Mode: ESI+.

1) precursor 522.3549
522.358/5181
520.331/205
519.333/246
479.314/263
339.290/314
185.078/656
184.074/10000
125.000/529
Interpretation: The ion is C26H53NO7P+. Likely class: Glycerophospholipids. Confidence 1.00. Eluted at 7.6 min.

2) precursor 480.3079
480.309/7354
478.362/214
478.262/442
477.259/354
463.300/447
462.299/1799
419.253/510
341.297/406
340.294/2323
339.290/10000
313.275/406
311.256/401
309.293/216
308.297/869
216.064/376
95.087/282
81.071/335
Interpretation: Lipid: LPE 18:1 (C23H46NO7P, [M+H]+). Eluted at 7.6 min.

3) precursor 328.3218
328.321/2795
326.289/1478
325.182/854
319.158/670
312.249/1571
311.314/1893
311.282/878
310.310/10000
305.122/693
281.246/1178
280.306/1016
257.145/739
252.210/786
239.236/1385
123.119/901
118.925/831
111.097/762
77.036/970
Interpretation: The ion is C20H42NO2+. Confidence 0.99. Eluted at 7.8 min.
Candidates for C20H41NO2 [M+H]+, with the chance of each: NAE 18:0, CCCCCCCCCCCCCCCCCC(=O)NCCO 0.07; N,N-Dimethylsphingosine, CCCCCCCCCCCCCC=CC(O)C(CO)N(C)C 0.05; 6-(tetradecylamino)hexanoic acid, CCCCCCCCCCCCCCNCCCCCC(=O)O 0.04; not listed 0.84

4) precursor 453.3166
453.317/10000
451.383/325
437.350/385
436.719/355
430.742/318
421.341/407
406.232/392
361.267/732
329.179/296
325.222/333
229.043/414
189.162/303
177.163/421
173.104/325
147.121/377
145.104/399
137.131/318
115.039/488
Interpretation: Unassigned. Eluted at 8.0 min.

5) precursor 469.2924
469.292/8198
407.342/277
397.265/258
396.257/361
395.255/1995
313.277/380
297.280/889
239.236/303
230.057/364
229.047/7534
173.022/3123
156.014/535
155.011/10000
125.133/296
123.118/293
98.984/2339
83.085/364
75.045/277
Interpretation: Assigned ions: 395.255 C19H40O6P+, 229.047 C6H14O7P+, 155.011 C3H8O5P+, 98.984 H4O4P+. Lipid LPG O-16:1 (C22H45O8P, [M+H]+); chains and positions are not fixed. Confidence 0.93. Eluted at 8.1 min.

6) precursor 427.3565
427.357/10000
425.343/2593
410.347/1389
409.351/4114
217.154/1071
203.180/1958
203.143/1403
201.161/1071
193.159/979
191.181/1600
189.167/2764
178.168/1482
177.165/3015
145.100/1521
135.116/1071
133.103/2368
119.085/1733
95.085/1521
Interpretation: The ion is C29H47O2+. Confidence 1.00. Eluted at 8.4 min.

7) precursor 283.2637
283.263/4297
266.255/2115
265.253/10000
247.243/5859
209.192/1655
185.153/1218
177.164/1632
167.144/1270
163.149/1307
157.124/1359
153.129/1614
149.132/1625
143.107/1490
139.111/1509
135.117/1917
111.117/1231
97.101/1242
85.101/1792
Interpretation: Main product ions: 265.253 C18H33O+, 247.243 C18H31+. The ion is C18H35O2+. Confidence 1.00. Eluted at 8.4 min.

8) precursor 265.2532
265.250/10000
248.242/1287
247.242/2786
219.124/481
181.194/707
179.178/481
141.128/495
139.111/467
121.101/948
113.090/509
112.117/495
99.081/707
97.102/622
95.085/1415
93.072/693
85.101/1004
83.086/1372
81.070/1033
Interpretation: Unassigned. Eluted at 8.4 min.

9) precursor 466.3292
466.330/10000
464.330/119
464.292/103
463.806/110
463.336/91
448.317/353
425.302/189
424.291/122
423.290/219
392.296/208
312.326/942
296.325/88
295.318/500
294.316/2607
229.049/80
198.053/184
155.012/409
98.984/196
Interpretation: Assigned ions: 448.317 C23H47NO5P+, 423.290 C21H44O6P+, 392.296 C20H43NO4P+, 312.326 C20H42NO+, 294.316 C20H40N+, 98.984 H4O4P+. Likely formula C23H48NO6P ([M+H]+, ion C23H49NO6P+). Likely class: Glycerophospholipids. Confidence 0.95. Eluted at 8.6 min.
Candidates for C23H48NO6P [M+H]+, with the chance of each: CCCCCCCCC=CCCCCCCCCNCCOP(=O)(O)OCC(O)CO (in silico) 0.09; not listed 0.91

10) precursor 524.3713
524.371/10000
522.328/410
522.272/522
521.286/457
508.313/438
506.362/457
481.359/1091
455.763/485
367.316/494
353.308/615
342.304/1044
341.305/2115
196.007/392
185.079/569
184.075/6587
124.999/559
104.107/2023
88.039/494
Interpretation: Peaks explained: 506.362 C26H53NO6P+, 341.305 C21H41O3+, 124.999 C2H6O4P+, 104.107 C5H14NO+, 88.039 C3H6NO2+. lysophosphatidylcholine; LPC 18:0; C26H54NO7P; [M+H]+. Eluted at 8.6 min.

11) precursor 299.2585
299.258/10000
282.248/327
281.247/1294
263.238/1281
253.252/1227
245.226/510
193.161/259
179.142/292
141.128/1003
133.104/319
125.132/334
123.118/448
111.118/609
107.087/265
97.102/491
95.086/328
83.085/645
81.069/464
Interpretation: The ion is C18H35O3+. Confidence 1.00. Eluted at 8.7 min.

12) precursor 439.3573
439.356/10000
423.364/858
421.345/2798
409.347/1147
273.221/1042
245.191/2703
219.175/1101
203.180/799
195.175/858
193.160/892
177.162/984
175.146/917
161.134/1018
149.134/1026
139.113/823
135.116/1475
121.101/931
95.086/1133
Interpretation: Main product ions: 421.345 C30H45O+, 245.191 C17H25O+, 135.116 C10H15+. The ion is C30H47O2+. Confidence 1.00. Eluted at 8.8 min.

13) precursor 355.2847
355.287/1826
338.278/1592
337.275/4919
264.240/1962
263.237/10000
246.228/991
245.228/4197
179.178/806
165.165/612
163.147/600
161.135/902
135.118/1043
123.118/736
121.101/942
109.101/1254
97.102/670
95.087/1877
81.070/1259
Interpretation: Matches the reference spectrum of MG 18:2: C21H38O4, ion [M+H]+. Eluted at 9.0 min.

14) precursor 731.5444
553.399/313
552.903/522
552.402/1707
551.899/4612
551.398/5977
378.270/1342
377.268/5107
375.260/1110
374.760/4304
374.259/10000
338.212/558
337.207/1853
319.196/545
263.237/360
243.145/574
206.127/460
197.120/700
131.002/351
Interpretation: The ion is C42H76NaO8+. Confidence 0.90. Eluted at 9.1 min.

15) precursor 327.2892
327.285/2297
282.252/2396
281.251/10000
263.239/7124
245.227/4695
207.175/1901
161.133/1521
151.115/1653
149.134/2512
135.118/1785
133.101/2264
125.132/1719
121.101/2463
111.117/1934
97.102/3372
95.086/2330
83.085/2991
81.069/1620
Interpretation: Level 3: related to FA 18:2 ethyl ester, with +H2O (+18.0106 Da). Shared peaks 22, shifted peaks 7. Ion formula C20H39O3+. Treat the relationship as a lead only. Eluted at 9.5 min.

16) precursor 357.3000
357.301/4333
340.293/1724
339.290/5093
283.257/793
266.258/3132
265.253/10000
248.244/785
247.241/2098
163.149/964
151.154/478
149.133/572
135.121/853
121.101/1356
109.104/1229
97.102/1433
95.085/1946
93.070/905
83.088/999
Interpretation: Likely formula C21H40O4 ([M+H]+, ion C21H41O4+). Confidence 0.96. Eluted at 9.7 min.

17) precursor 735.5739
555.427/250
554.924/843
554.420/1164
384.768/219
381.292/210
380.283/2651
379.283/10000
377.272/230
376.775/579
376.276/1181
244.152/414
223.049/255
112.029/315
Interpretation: The ion is C42H80NaO8+. Confidence 0.95. Eluted at 9.7 min.

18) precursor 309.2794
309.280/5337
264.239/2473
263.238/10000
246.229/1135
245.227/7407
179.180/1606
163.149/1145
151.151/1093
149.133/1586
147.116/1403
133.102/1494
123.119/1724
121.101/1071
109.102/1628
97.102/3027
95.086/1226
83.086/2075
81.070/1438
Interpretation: Fragment formulas: 263.238 C18H31O+, 245.227 C18H29+, 97.102 C7H13+. Likely formula C20H36O2 ([M+H]+, ion C20H37O2+). Confidence 0.98. Eluted at 9.8 min.

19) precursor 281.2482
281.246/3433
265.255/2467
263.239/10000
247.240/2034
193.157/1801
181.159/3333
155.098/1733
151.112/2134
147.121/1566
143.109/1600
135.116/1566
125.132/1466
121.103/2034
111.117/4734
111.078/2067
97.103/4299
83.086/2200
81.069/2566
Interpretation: The ion is C18H33O2+. Confidence 1.00. Eluted at 9.8 min.

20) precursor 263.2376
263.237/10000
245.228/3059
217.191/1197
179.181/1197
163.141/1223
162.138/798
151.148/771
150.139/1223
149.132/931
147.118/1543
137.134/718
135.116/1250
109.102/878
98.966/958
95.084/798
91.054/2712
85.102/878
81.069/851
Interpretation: Peaks explained: 245.228 C18H29+, 147.118 C11H15+, 135.116 C10H15+, 91.054 C7H7+. The ion is C18H31O+. Confidence 0.99. Eluted at 9.8 min.

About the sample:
Sample origin: Mus musculus
MS platform: maXis
Study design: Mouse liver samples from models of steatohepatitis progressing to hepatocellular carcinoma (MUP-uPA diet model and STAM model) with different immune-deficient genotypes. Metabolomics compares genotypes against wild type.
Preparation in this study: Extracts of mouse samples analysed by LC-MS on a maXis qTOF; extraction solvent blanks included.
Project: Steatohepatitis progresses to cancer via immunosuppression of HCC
